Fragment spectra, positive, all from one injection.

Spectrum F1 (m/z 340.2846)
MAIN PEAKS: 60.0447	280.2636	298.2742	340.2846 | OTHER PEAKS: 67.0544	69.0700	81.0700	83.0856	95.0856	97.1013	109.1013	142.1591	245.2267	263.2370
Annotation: C20H38NO3+; most likely C20H37NO3 as [M+H]+. No structure assigned. Eluted at 7.6 min.
Peak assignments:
340.2846: C20H38NO3+ precursor
298.2742: C18H36NO2+
280.2636: C18H34NO+
263.2370: C18H31O+
245.2267: C18H29+
142.1591: C9H20N+
109.1013: C8H13+
97.1013: C7H13+
95.0856: C7H11+
83.0856: C6H11+
81.0700: C6H9+
69.0700: C5H9+
67.0544: C5H7+
60.0447: C2H6NO+

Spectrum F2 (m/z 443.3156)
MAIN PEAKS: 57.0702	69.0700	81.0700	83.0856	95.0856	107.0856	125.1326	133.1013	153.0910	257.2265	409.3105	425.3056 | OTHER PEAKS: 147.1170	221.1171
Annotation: Ion formula C28H43O4+; adduct and structure open. Eluted at 7.7 min.
Peak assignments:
425.3056: C28H41O3+
257.2265: C19H29+
221.1171: C13H17O3+
153.0910: C9H13O2+
147.1170: C11H15+
133.1013: C10H13+
125.1326: C9H17+
107.0856: C8H11+
95.0856: C7H11+
83.0856: C6H11+
81.0700: C6H9+
69.0700: C5H9+
57.0702: C4H9+

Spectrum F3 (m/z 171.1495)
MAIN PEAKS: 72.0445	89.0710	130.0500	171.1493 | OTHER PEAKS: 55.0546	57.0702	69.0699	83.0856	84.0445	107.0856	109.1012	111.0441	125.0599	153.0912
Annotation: C9H19N2O+; most likely C9H18N2O as [M+H]+. No structure assigned. Eluted at 7.9 min.
Peak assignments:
171.1493: C9H19N2O+ precursor
109.1012: C8H13+
107.0856: C8H11+
89.0710: C3H9N2O+
84.0445: C4H6NO+
83.0856: C6H11+
72.0445: C3H6NO+
69.0699: C5H9+
57.0702: C4H9+
55.0546: C4H7+
Chance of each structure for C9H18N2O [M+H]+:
3-Cyclohexyl-1,1-dimethylurea, CN(C)C(=O)NC1CCCCC1 14%
something else 86%

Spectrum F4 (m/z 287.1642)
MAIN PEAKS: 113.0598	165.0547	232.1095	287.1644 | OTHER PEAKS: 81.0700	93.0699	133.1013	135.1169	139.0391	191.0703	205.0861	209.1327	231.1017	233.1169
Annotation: Ion formula C18H23O3+; adduct and structure open. Eluted at 7.9 min.
Peak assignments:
287.1644: C18H23O3+ precursor
233.1169: C14H17O3+
232.1095: C14H16O3+•
231.1017: C14H15O3+
209.1327: C16H17+
205.0861: C12H13O3+
191.0703: C11H11O3+
165.0547: C9H9O3+
139.0391: C7H7O3+
135.1169: C10H15+
133.1013: C10H13+
113.0598: C6H9O2+
93.0699: C7H9+
81.0700: C6H9+

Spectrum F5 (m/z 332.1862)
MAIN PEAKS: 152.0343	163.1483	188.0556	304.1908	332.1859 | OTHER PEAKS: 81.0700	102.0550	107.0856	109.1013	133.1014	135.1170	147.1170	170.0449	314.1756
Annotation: Ion formula C19H26NO4+; adduct and structure open. Eluted at 7.7 min.
Peak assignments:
332.1859: C19H26NO4+ precursor
314.1756: C19H24NO3+
304.1908: C18H26NO3+
170.0449: C7H8NO4+
163.1483: C12H19+
152.0343: C7H6NO3+
147.1170: C11H15+
135.1170: C10H15+
133.1014: C10H13+
109.1013: C8H13+
107.0856: C8H11+
102.0550: C4H8NO2+
81.0700: C6H9+

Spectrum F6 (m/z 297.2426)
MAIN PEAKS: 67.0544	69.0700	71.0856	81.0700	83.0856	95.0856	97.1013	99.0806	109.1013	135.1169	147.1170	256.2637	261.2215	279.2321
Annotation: Ion formula C18H33O3+; adduct and structure open. Eluted at 7.7 min.
Peak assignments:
279.2321: C18H31O2+
261.2215: C18H29O+
147.1170: C11H15+
135.1169: C10H15+
109.1013: C8H13+
99.0806: C6H11O+
97.1013: C7H13+
95.0856: C7H11+
83.0856: C6H11+
81.0700: C6H9+
71.0856: C5H11+
69.0700: C5H9+
67.0544: C5H7+

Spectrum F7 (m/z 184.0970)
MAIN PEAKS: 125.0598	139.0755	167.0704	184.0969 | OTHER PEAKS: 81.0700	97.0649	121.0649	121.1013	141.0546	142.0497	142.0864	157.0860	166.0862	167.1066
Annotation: C9H14NO3+; most likely C9H13NO3 as [M+H]+. No structure assigned. Eluted at 7.9 min.
Peak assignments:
184.0969: C9H14NO3+ precursor
167.0704: C9H11O3+
166.0862: C9H12NO2+
157.0860: C8H13O3+
142.0864: C7H12NO2+
142.0497: C6H8NO3+
141.0546: C7H9O3+
139.0755: C8H11O2+
125.0598: C7H9O2+
121.0649: C8H9O+
97.0649: C6H9O+
81.0700: C6H9+
Chance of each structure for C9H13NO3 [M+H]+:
3-Aipta, CC(=O)C1=C(O)C(C(C)C)NC1=O 15%
something else 85%

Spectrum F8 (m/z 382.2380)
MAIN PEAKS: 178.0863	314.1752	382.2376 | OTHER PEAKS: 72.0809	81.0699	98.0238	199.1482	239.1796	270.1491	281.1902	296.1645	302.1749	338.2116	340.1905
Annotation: Ion formula C24H32NO3+; adduct and structure open. Eluted at 7.9 min.
Peak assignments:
382.2376: C24H32NO3+ precursor
340.1905: C21H26NO3+
338.2116: C22H28NO2+
314.1752: C19H24NO3+
302.1749: C18H24NO3+
296.1645: C19H22NO2+
281.1902: C20H25O+
270.1491: C17H20NO2+
239.1796: C18H23+
199.1482: C15H19+
178.0863: C10H12NO2+
98.0238: C4H4NO2+
81.0699: C6H9+
72.0809: C4H10N+

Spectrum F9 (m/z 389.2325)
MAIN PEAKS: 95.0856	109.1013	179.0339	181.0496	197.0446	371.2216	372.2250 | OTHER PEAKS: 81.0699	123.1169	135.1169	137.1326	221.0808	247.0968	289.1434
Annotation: Ion formula C23H33O5+; adduct and structure open. Eluted at 7.6 min.
Peak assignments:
371.2216: C23H31O4+
289.1434: C17H21O4+
247.0968: C14H15O4+
221.0808: C12H13O4+
197.0446: C9H9O5+
181.0496: C9H9O4+
179.0339: C9H7O4+
137.1326: C10H17+
135.1169: C10H15+
123.1169: C9H15+
109.1013: C8H13+
95.0856: C7H11+
81.0699: C6H9+

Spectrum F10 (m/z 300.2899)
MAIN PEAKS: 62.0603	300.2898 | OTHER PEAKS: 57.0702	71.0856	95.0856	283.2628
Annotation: [M+H]+ of Palmitoylethanolamide (C18H37NO2); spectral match. CCCCCCCCCCCCCCCC(=O)NCCO Lipid shorthand: NAE 16:0. Chain, branch and double-bond positions are not determined. Eluted at 7.6 min.
Peak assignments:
300.2898: C18H38NO2+ precursor
283.2628: C18H35O2+
95.0856: C7H11+
71.0856: C5H11+
62.0603: C2H8NO+
57.0702: C4H9+

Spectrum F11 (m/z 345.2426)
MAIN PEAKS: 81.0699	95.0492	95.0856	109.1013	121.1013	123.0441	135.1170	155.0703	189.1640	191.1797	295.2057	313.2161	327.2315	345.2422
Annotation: Ion formula C22H33O3+; adduct and structure open. Eluted at 7.9 min.
Peak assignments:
345.2422: C22H33O3+ precursor
327.2315: C22H31O2+
313.2161: C21H29O2+
295.2057: C21H27O+
191.1797: C14H23+
189.1640: C14H21+
155.0703: C8H11O3+
135.1170: C10H15+
123.0441: C7H7O2+
109.1013: C8H13+
95.0856: C7H11+
95.0492: C6H7O+
81.0699: C6H9+

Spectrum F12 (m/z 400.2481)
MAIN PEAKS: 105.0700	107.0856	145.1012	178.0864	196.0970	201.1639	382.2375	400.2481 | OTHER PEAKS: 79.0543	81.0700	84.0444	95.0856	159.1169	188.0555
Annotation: Level 3: C24H33NO4 | [M+H]+ | Altersetin or isomer | CC=CC=CC1C=CC2CC(C)CCC2C1(C)C(O)=C1C(=O)C(C(C)O)N=C1O Could also be CC=CC=CC1C=CC2CC(C)CCC2C1(C)C(=O)c1c(O)[nH]c(C(C)O)c1O. Eluted at 7.7 min.
Peak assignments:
400.2481: C24H34NO4+ precursor
382.2375: C24H32NO3+
201.1639: C15H21+
196.0970: C10H14NO3+
178.0864: C10H12NO2+
159.1169: C12H15+
145.1012: C11H13+
107.0856: C8H11+
105.0700: C8H9+
95.0856: C7H11+
84.0444: C4H6NO+
81.0700: C6H9+
79.0543: C6H7+

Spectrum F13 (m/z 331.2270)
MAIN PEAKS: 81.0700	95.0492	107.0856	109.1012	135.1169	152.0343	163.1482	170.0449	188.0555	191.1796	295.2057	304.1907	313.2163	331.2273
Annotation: Ion formula C21H31O3+; adduct and structure open. Eluted at 7.7 min.
Peak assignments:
331.2273: C21H31O3+ precursor
313.2163: C21H29O2+
295.2057: C21H27O+
191.1796: C14H23+
163.1482: C12H19+
135.1169: C10H15+
109.1012: C8H13+
107.0856: C8H11+
95.0492: C6H7O+
81.0700: C6H9+

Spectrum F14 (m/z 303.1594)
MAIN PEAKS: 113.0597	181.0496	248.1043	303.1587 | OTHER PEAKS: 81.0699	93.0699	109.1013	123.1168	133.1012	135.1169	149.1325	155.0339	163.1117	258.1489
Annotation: C18H23O4+; most likely C18H22O4 as [M+H]+. No structure assigned. Eluted at 7.7 min.
Peak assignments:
303.1587: C18H23O4+ precursor
248.1043: C14H16O4+•
181.0496: C9H9O4+
163.1117: C11H15O+
155.0339: C7H7O4+
149.1325: C11H17+
135.1169: C10H15+
133.1012: C10H13+
123.1168: C9H15+
113.0597: C6H9O2+
109.1013: C8H13+
93.0699: C7H9+
81.0699: C6H9+
Chance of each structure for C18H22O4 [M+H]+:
Solanapyrone A, COc1cc(C2C(C)C=CC3CCCCC32)oc(=O)c1C=O 15%
prosolanapyrone III, CC=CC=CCCCCC=Cc1cc(OC)c(C=O)c(=O)o1 10%
C=C1CCC(=C(C)C)CC1CC1=C(O)C(=O)C(OC)=CC1=O 4%
something else 71%

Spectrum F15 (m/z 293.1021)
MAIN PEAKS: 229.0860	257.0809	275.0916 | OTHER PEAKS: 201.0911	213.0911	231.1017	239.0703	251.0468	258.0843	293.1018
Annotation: C15H16O6, seen as [M+H]+. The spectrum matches Altenuene, COc1cc(O)c2c(c1)C1=CC(O)C(O)CC1(C)OC2=O (MSI level 2). Eluted at 7.7 min.
Peak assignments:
293.1018: C15H17O6+ precursor
275.0916: C15H15O5+
257.0809: C15H13O4+
239.0703: C15H11O3+
231.1017: C14H15O3+
229.0860: C14H13O3+
213.0911: C14H13O2+
201.0911: C13H13O2+

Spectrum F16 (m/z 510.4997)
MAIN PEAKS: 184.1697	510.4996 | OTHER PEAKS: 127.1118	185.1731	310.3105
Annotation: C31H64N3O2+; most likely C31H63N3O2 as [M+H]+. No structure assigned. Class: Fatty Acyls. Eluted at 7.8 min.
Peak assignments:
510.4996: C31H64N3O2+ precursor
310.3105: C20H40NO+
184.1697: C11H22NO+
127.1118: C8H15O+
Chance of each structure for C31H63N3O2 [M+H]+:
CCCCCCCCCCCCCCCC(=O)NCCCCNCCCNC(=O)CCCCCCC (in silico) 20%
something else 80%

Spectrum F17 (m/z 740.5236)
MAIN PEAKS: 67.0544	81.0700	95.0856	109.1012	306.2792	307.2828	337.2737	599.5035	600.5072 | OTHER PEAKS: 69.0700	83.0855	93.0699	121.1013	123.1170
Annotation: phosphatidylethanolamine; PE 36:4; C41H74NO8P; [M+H]+. Eluted at 7.8 min.
Peak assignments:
599.5035: C39H67O4+
337.2737: C21H37O3+
306.2792: C20H36NO+
123.1170: C9H15+
109.1012: C8H13+
95.0856: C7H11+
93.0699: C7H9+
83.0855: C6H11+
81.0700: C6H9+
69.0700: C5H9+
67.0544: C5H7+

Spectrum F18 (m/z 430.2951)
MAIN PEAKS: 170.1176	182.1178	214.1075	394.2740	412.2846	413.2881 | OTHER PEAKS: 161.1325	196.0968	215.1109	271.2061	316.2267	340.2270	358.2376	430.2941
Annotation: [M+H]+ of C26H39NO4; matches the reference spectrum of CCC(C)c1c(O)c(C(=O)C2C3C(C)CC(C)CC3C=CC2C2(C)OC2C)c(O)n1C. Eluted at 7.8 min.
Peak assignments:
430.2941: C26H40NO4+ precursor
412.2846: C26H38NO3+
394.2740: C26H36NO2+
358.2376: C22H32NO3+
340.2270: C22H30NO2+
316.2267: C20H30NO2+
214.1075: C10H16NO4+
196.0968: C10H14NO3+
182.1178: C10H16NO2+
170.1176: C9H16NO2+
161.1325: C12H17+

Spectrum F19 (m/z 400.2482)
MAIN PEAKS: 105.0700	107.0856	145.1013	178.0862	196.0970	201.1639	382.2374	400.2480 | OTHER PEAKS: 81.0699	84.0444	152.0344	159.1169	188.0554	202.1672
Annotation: Altersetin, C24H33NO4, [M+H]+, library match (level 2). SMILES CC=CC=CC1C=CC2CC(C)CCC2C1(C)C(O)=C1C(=O)C(C(C)O)N=C1O The spectrum does not separate it from CC=CC=CC1C=CC2CC(C)CCC2C1(C)C(=O)c1c(O)[nH]c(C(C)O)c1O. Eluted at 7.8 min.
Peak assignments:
400.2480: C24H34NO4+ precursor
382.2374: C24H32NO3+
201.1639: C15H21+
196.0970: C10H14NO3+
178.0862: C10H12NO2+
159.1169: C12H15+
152.0344: C7H6NO3+
145.1013: C11H13+
107.0856: C8H11+
105.0700: C8H9+
84.0444: C4H6NO+
81.0699: C6H9+

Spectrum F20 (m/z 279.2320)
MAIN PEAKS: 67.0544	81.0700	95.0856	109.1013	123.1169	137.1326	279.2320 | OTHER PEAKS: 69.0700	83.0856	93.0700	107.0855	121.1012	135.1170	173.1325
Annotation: Ion formula C18H31O2+; adduct and structure open. Eluted at 7.8 min.
Peak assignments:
279.2320: C18H31O2+ precursor
137.1326: C10H17+
135.1170: C10H15+
123.1169: C9H15+
109.1013: C8H13+
107.0855: C8H11+
95.0856: C7H11+
93.0700: C7H9+
83.0856: C6H11+
81.0700: C6H9+
69.0700: C5H9+
67.0544: C5H7+

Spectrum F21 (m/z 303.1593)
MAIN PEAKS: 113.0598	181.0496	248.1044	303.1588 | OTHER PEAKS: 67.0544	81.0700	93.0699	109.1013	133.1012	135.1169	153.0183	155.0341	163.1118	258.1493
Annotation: Ion formula C18H23O4+; adduct and structure open. Eluted at 7.9 min.
Peak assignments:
303.1588: C18H23O4+ precursor
248.1044: C14H16O4+•
181.0496: C9H9O4+
163.1118: C11H15O+
155.0341: C7H7O4+
153.0183: C7H5O4+
135.1169: C10H15+
133.1012: C10H13+
113.0598: C6H9O2+
109.1013: C8H13+
93.0699: C7H9+
81.0700: C6H9+
67.0544: C5H7+

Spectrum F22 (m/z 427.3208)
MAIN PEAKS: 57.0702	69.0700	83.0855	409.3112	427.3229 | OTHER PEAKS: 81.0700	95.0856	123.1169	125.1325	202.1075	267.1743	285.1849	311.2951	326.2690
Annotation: C28H43O3+; most likely C28H42O3 as [M+H]+. No structure assigned. Eluted at 7.8 min.
Peak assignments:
427.3229: C28H43O3+ precursor
409.3112: C28H41O2+
311.2951: C20H39O2+
285.1849: C19H25O2+
267.1743: C19H23O+
125.1325: C9H17+
123.1169: C9H15+
95.0856: C7H11+
83.0855: C6H11+
81.0700: C6H9+
69.0700: C5H9+
57.0702: C4H9+
Chance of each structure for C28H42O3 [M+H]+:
5,8-Epidioxyergosta-6,9(11),22-trien-3-ol, CC(C)C(C)C=CC(C)C1CCC2C34C=CC5(CC(O)CCC5(C)C3=CCC12C)OO4 7%
CC(C)C(C)C=CC(C)C1CCC2C3C(=O)C4OC45CC(O)CCC5(C)C3=CCC12C 6%
something else 87%

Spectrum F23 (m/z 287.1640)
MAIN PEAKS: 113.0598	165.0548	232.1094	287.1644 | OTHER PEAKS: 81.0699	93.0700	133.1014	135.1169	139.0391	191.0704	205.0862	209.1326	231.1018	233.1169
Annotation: Ion formula C18H23O3+; adduct and structure open. Eluted at 7.7 min.
Peak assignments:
287.1644: C18H23O3+ precursor
233.1169: C14H17O3+
232.1094: C14H16O3+•
231.1018: C14H15O3+
209.1326: C16H17+
205.0862: C12H13O3+
191.0704: C11H11O3+
165.0548: C9H9O3+
139.0391: C7H7O3+
135.1169: C10H15+
133.1014: C10H13+
113.0598: C6H9O2+
93.0700: C7H9+
81.0699: C6H9+

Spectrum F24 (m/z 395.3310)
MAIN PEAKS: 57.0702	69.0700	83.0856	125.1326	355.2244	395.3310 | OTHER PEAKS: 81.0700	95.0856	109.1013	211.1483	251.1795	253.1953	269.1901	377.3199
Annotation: C28H43O+; most likely C28H42O as [M+H]+. No structure assigned. Class: Steroids and steroid derivatives. Eluted at 7.9 min.
Peak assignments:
395.3310: C28H43O+ precursor
377.3199: C28H41+
269.1901: C19H25O+
253.1953: C19H25+
251.1795: C19H23+
211.1483: C16H19+
125.1326: C9H17+
109.1013: C8H13+
95.0856: C7H11+
83.0856: C6H11+
81.0700: C6H9+
69.0700: C5H9+
57.0702: C4H9+
Chance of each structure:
CC(C)C(C)C=CC(C)C1CC=C2C3=C(CCC21C)C1(C)CCC(O)CC1=CC3 as [M+H]+ 34%
Cerevisterol, CC(C)C(C)C=CC(C)C1CCC2C3=CC(O)C4(O)CC(O)CCC4(C)C3CCC21C as [M+H-2H2O]+ 14%
something else 52%

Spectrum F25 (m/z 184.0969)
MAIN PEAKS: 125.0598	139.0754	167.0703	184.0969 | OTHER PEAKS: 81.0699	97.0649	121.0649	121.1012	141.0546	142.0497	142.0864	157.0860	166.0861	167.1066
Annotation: C9H14NO3+; most likely C9H13NO3 as [M+H]+. No structure assigned. Eluted at 7.7 min.
Peak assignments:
184.0969: C9H14NO3+ precursor
167.0703: C9H11O3+
166.0861: C9H12NO2+
157.0860: C8H13O3+
142.0864: C7H12NO2+
142.0497: C6H8NO3+
141.0546: C7H9O3+
139.0754: C8H11O2+
125.0598: C7H9O2+
121.0649: C8H9O+
97.0649: C6H9O+
81.0699: C6H9+
Chance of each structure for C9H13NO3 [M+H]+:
3-Aipta, CC(=O)C1=C(O)C(C(C)C)NC1=O 15%
something else 85%

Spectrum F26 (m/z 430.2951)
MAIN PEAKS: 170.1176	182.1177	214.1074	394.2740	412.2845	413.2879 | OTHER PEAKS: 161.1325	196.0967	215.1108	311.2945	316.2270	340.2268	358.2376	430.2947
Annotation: C26H39NO4, [M+H]+, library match (level 2). SMILES CCC(C)c1c(O)c(C(=O)C2C3C(C)CC(C)CC3C=CC2C2(C)OC2C)c(O)n1C A positional isomer or stereoisomer could give the same spectrum. Eluted at 7.6 min.
Peak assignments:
430.2947: C26H40NO4+ precursor
412.2845: C26H38NO3+
394.2740: C26H36NO2+
358.2376: C22H32NO3+
340.2268: C22H30NO2+
316.2270: C20H30NO2+
214.1074: C10H16NO4+
196.0967: C10H14NO3+
182.1177: C10H16NO2+
170.1176: C9H16NO2+
161.1325: C12H17+

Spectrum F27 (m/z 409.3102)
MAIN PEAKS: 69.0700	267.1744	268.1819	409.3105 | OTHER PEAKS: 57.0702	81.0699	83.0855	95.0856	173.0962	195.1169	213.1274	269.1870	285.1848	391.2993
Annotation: Best ion formula, uncertain: C28H41O2+. Class: Steroids and steroid derivatives. Eluted at 7.8 min.
Peak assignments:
409.3105: C28H41O2+ precursor
391.2993: C28H39O+
285.1848: C19H25O2+
268.1819: C19H24O+•
267.1744: C19H23O+
213.1274: C15H17O+
195.1169: C15H15+
173.0962: C12H13O+
95.0856: C7H11+
83.0855: C6H11+
81.0699: C6H9+
69.0700: C5H9+
57.0702: C4H9+

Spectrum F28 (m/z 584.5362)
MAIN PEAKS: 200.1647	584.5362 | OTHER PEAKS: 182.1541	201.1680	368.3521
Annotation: Ion formula C34H70N3O4+; adduct and structure open. This ion alone may not settle the call. Eluted at 8.0 min.
Peak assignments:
584.5362: C34H70N3O4+ precursor
368.3521: C23H46NO2+
200.1647: C11H22NO2+
182.1541: C11H20NO+

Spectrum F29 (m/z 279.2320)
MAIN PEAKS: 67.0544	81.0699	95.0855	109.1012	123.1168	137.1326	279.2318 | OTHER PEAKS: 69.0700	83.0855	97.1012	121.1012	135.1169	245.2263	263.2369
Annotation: Ion formula C18H31O2+; adduct and structure open. Eluted at 7.6 min.
Peak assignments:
279.2318: C18H31O2+ precursor
137.1326: C10H17+
135.1169: C10H15+
123.1168: C9H15+
109.1012: C8H13+
97.1012: C7H13+
95.0855: C7H11+
83.0855: C6H11+
81.0699: C6H9+
69.0700: C5H9+
67.0544: C5H7+

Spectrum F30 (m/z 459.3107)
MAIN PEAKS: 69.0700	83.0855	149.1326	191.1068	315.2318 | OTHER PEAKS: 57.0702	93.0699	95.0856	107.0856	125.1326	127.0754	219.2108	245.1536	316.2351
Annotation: Ion formula C28H43O5+; adduct and structure open. Eluted at 7.9 min.
Peak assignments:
315.2318: C21H31O2+
245.1536: C16H21O2+
219.2108: C16H27+
191.1068: C12H15O2+
149.1326: C11H17+
127.0754: C7H11O2+
125.1326: C9H17+
107.0856: C8H11+
95.0856: C7H11+
93.0699: C7H9+
83.0855: C6H11+
69.0700: C5H9+
57.0702: C4H9+

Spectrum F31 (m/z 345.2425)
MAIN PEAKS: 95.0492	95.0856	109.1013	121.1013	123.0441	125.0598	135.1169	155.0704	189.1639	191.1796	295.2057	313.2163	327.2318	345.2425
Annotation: Ion formula C22H33O3+; adduct and structure open. Eluted at 7.7 min.
Peak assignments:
345.2425: C22H33O3+ precursor
327.2318: C22H31O2+
313.2163: C21H29O2+
295.2057: C21H27O+
191.1796: C14H23+
189.1639: C14H21+
155.0704: C8H11O3+
135.1169: C10H15+
125.0598: C7H9O2+
123.0441: C7H7O2+
109.1013: C8H13+
95.0856: C7H11+
95.0492: C6H7O+

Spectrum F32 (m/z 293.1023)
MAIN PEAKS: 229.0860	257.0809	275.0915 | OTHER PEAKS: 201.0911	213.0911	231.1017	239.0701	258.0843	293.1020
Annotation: [M+H]+ of Altenuene (C15H16O6); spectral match. COc1cc(O)c2c(c1)C1=CC(O)C(O)CC1(C)OC2=O. Eluted at 7.8 min.
Peak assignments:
293.1020: C15H17O6+ precursor
275.0915: C15H15O5+
257.0809: C15H13O4+
239.0701: C15H11O3+
231.1017: C14H15O3+
229.0860: C14H13O3+
213.0911: C14H13O2+
201.0911: C13H13O2+

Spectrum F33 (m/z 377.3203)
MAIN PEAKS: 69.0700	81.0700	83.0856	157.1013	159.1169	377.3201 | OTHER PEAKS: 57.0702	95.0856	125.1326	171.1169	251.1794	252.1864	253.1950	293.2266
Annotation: Ion formula C28H41+; adduct and structure open. Eluted at 7.8 min.
Peak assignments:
377.3201: C28H41+ precursor
293.2266: C22H29+
253.1950: C19H25+
252.1864: C19H24+•
251.1794: C19H23+
171.1169: C13H15+
159.1169: C12H15+
157.1013: C12H13+
125.1326: C9H17+
95.0856: C7H11+
83.0856: C6H11+
81.0700: C6H9+
69.0700: C5H9+
57.0702: C4H9+

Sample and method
Organism or sample type: Alternaria
Mass spectrometer: Q Exactive
Method: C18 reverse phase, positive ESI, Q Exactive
Material: fungal culture extract
Time: 3 weeks
Extract: ethyl acetate
Data set: Chemical and Genetic Fungal Diversity
Tags: LCMS, ALTERNARIA
MassIVE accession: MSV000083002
